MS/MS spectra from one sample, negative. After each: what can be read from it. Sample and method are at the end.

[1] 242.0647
57.981:113
102.056:1000 = C4H8NO2-
132.983:110
170.043:173 = C5H9NNaO4- loss of C3H4O2
174.077:483 = C7H12NO4- loss of CHNaO2
186.165:117
Best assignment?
C8H13NNaO6-; most likely C7H13NO4 as [M-H+HCOONa]-. No structure assigned. This ion alone may not settle the call. Elutes at 47.5 min. Collision energy 37.

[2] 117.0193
73.029:1000 = C3H5O2- loss of CO2
93.940:40
99.009:57 = C4H3O3- loss of H2O
117.020:257 = C4H5O4- precursor
Identity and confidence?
C4H5O4-; most likely C4H6O4 as [M-H]-. No structure assigned. Elutes at 46.8 min. Collision energy 37.
Candidates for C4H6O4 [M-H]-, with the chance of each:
Succinic acid, O=C(O)CCC(=O)O (0.48)
Methylmalonic acid, CC(C(=O)O)C(=O)O (0.06)
CC(O)C(=O)C(=O)O (0.05)
none of these (0.41)

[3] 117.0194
73.030:1000 = C3H5O2- loss of CO2
98.113:45
99.009:99 = C4H3O3- loss of H2O
117.020:292 = C4H5O4- precursor
Best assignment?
C4H5O4-; most likely C4H6O4 as [M-H]-. No structure assigned. Elutes at 48.0 min. Collision energy 37.
Candidates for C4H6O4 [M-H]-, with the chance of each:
Succinic acid, O=C(O)CCC(=O)O (0.41)
Methylmalonic acid, CC(C(=O)O)C(=O)O (0.06)
CC(O)C(=O)C(=O)O (0.06)
none of these (0.47)

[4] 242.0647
51.957:106
75.025:112
96.120:118
102.056:1000 = C4H8NO2-
170.044:194 = C5H9NNaO4- loss of C3H4O2
174.078:199 = C7H12NO4- loss of CHNaO2
187.223:120
217.762:127
What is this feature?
C8H13NNaO6-; most likely C7H13NO4 as [M-H+HCOONa]-. No structure assigned. Likely class: Carboxylic acids and derivatives. This ion alone may not settle the call. Elutes at 47.0 min. Collision energy 37.

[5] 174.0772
75.009:50 = C2H3O3- loss of C5H9NO
102.056:1000 = C4H8NO2- loss of C3H4O2
Which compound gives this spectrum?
C7H12NO4-; most likely C7H13NO4 as [M-H]-. No structure assigned. Elutes at 46.3 min. Collision energy 37.

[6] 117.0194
58.961:466
72.022:1000
72.993:583 = C2HO3- loss of C2H4O
75.009:649 = C2H3O3- loss of C2H2O
Which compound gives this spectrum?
The ion is C4H5O4-. Elutes at 47.1 min. Collision energy 37.
Candidates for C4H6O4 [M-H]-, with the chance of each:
2-acetyloxyacetic acid, CC(=O)OCC(=O)O (0.14)
Erythronolactone, O=C1OCC(O)C1O (0.06)
Diacetyl peroxide, CC(=O)OOC(C)=O (0.05)
none of these (0.75)

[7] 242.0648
54.917:113
70.979:667
102.056:1000 = C4H8NO2-
130.087:122 = C6H12NO2-
170.044:285 = C5H9NNaO4- loss of C3H4O2
174.078:245 = C7H12NO4- loss of CHNaO2
205.093:110
What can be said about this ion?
C8H13NNaO6-; most likely C7H13NO4 as [M-H+HCOONa]-. No structure assigned. This ion alone may not settle the call. Elutes at 47.9 min. Collision energy 37.

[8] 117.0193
61.921:51
73.029:1000 = C3H5O2- loss of CO2
88.956:54
97.092:50
99.009:78 = C4H3O3- loss of H2O
117.020:246 = C4H5O4- precursor
Which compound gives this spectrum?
C4H5O4-; most likely C4H6O4 as [M-H]-. No structure assigned. Elutes at 46.4 min. Collision energy 37.
Candidates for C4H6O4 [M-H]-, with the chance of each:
Succinic acid, O=C(O)CCC(=O)O (0.48)
none of these (0.52)

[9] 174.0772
75.009:53 = C2H3O3- loss of C5H9NO
102.056:1000 = C4H8NO2- loss of C3H4O2
116.072:32
What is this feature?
The ion is C7H12NO4-. Likely class: Carboxylic acids and derivatives. Elutes at 46.7 min. Collision energy 37.

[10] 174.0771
75.009:53 = C2H3O3- loss of C5H9NO
102.056:1000 = C4H8NO2- loss of C3H4O2
Best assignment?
C7H12NO4-; most likely C7H13NO4 as [M-H]-. No structure assigned. Likely class: Carboxylic acids and derivatives. Elutes at 48.0 min. Collision energy 37.

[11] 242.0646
102.056:1000 = C4H8NO2-
136.073:130
144.991:155
149.094:153
170.043:161 = C5H9NNaO4- loss of C3H4O2
174.078:271 = C7H12NO4- loss of CHNaO2
188.214:151
Identity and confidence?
C8H13NNaO6-; most likely C7H13NO4 as [M-H+HCOONa]-. No structure assigned. Likely class: Carboxylic acids and derivatives. This ion alone may not settle the call. Elutes at 46.6 min. Collision energy 37.

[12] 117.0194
71.973:122
73.030:1000 = C3H5O2- loss of CO2
117.020:272 = C4H5O4- precursor
Identity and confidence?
C4H5O4-; most likely C4H6O4 as [M-H]-. No structure assigned. Elutes at 47.2 min. Collision energy 37.
Candidates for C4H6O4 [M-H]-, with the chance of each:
Succinic acid, O=C(O)CCC(=O)O (0.08)
CC(O)C(=O)C(=O)O (0.07)
Methylmalonic acid, CC(C(=O)O)C(=O)O (0.03)
none of these (0.82)

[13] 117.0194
68.926:47
73.029:1000 = C3H5O2- loss of CO2
99.009:52 = C4H3O3- loss of H2O
117.020:272 = C4H5O4- precursor
Identity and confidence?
C4H5O4-; most likely C4H6O4 as [M-H]-. No structure assigned. Elutes at 47.6 min. Collision energy 37.
Candidates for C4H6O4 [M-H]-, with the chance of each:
Succinic acid, O=C(O)CCC(=O)O (0.48)
Methylmalonic acid, CC(C(=O)O)C(=O)O (0.06)
CC(O)C(=O)C(=O)O (0.05)
none of these (0.41)

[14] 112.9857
57.040:167
68.996:1000 = CF3- loss of CO2
81.961:219
84.991:254 = CF3O- loss of CO
Annotation?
C2F3O2-; most likely C2HF3O2 as [M-H]-. No structure assigned. Elutes at 46.7 min. Collision energy 37.
Candidates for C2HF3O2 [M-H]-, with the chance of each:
Trifluoroacetic acid, O=C(O)C(F)(F)F (0.41)
2,2-difluoro-2-hydroxyacetyl fluoride, O=C(F)C(O)(F)F (0.25)
none of these (0.34)

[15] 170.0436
53.953:126
54.017:122
102.056:1000 = C4H8NO2- loss of CHNaO2
163.951:134
Which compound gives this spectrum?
The ion is C5H9NNaO4-. This ion alone may not settle the call. Elutes at 48.1 min. Collision energy 37.

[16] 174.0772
75.009:58 = C2H3O3- loss of C5H9NO
102.056:1000 = C4H8NO2- loss of C3H4O2
Which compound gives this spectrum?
C7H12NO4-; most likely C7H13NO4 as [M-H]-. No structure assigned. Likely class: Carboxylic acids and derivatives. Elutes at 47.1 min. Collision energy 37.

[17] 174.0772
75.009:53 = C2H3O3- loss of C5H9NO
102.056:1000 = C4H8NO2- loss of C3H4O2
Which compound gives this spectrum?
C7H12NO4-; most likely C7H13NO4 as [M-H]-. No structure assigned. Likely class: Carboxylic acids and derivatives. Elutes at 47.6 min. Collision energy 37.

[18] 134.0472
65.999:37
96.027:47
107.036:224 = C4H3N4- loss of HCN
134.047:1000 = C5H4N5- precursor
Identity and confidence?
C5H4N5-; most likely C5H5N5 as [M-H]-. No structure assigned. Elutes at 47.3 min. Collision energy 37.
Candidates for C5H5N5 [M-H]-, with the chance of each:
Adenine, Nc1nc[nH]c2ncnc1-2 (0.48)
none of these (0.52)

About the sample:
Organism: Mus musculus
Mass spectrometer: Thermo Q Exactive Plus Orbitrap
Material: primary hepatocytes
Time: 60 min after glutamine
Treatment: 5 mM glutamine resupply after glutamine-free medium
Genotype: GLS2 knockout
Sample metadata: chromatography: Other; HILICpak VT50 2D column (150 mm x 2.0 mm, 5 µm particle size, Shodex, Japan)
Data set: GLS2KO vs WT mouse hepatocytes
Accession: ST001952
